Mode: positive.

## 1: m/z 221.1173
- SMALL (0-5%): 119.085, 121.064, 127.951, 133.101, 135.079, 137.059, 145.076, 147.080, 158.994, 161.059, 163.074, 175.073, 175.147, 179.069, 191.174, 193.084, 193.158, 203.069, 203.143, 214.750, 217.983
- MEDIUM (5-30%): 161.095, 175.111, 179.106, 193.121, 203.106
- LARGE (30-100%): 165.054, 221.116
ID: Composition C13H17O3+; not identified further. (p = 1.00). tR 909 s.
Peak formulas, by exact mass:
- 119.085 = C9H11+
- 121.064 = C8H9O+
- 133.101 = C10H13+
- 135.079 = C9H11O+
- 137.059 = C8H9O2+
- 147.080 = C10H11O+
- 161.059 = C10H9O2+
- 161.095 = C11H13O+
- 163.074 = C10H11O2+
- 165.054 = C9H9O3+
- 175.111 = C12H15O+
- 179.069 = C10H11O3+
- 179.106 = C11H15O2+
- 193.121 = C12H17O2+
- 203.106 = C13H15O2+
- 221.116 = precursor

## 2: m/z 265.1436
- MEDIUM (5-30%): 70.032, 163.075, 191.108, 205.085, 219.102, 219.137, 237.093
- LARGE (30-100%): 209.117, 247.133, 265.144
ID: Composition C15H21O4+; not identified further. (p = 0.99). tR 914 s.
Chance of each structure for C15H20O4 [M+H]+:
- CC1Cc2c(CCCO)c3c(c(O)c2O1)CC(C)O3 (23%)
- OCCCc1c2c(c(O)c3c1OCCC3)OCCC2 (4%)
- CC1Cc2c(c(O)c3c(c2C(C)(C)O)OC(C)C3)O1 (3%)
- CC(O)Cc1c2c(c(O)c3c1OCCC3)OCCC2 (3%)
- CC1Cc2c(c(O)c3c(c2C(C)CO)OC(C)C3)O1 (3%)
- none of these (64%)
Peak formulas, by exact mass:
- 163.075 = C10H11O2+
- 205.085 = C12H13O3+
- 209.117 = C12H17O3+
- 219.137 = C14H19O2+
- 247.133 = C15H19O3+
- 265.144 = precursor

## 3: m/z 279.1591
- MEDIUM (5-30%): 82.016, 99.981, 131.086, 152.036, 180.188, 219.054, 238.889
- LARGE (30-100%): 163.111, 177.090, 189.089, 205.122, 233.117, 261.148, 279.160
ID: Composition C16H23O4+; not identified further. (p = 0.96). tR 915 s.
Chance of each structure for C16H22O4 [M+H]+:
- diethyl 2-ethyl-2-(4-methylphenyl)propanedioate, CCOC(=O)C(CC)(C(=O)OCC)c1ccc(C)cc1 (13%)
- 3-(2-adamantylidene)-4-ethoxy-4-oxobutanoic acid, CCOC(=O)C(CC(=O)O)=C1C2CC3CC(C2)CC1C3 (4%)
- none of these (83%)
Peak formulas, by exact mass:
- 131.086 = C10H11+
- 163.111 = C11H15O+
- 177.090 = C11H13O2+
- 189.089 = C12H13O2+
- 205.122 = C13H17O2+
- 233.117 = C14H17O3+
- 261.148 = C16H21O3+
- 279.160 = precursor

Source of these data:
Source given for the study: environmental samples
Instrument: LTQ Orbitrap Elite
Study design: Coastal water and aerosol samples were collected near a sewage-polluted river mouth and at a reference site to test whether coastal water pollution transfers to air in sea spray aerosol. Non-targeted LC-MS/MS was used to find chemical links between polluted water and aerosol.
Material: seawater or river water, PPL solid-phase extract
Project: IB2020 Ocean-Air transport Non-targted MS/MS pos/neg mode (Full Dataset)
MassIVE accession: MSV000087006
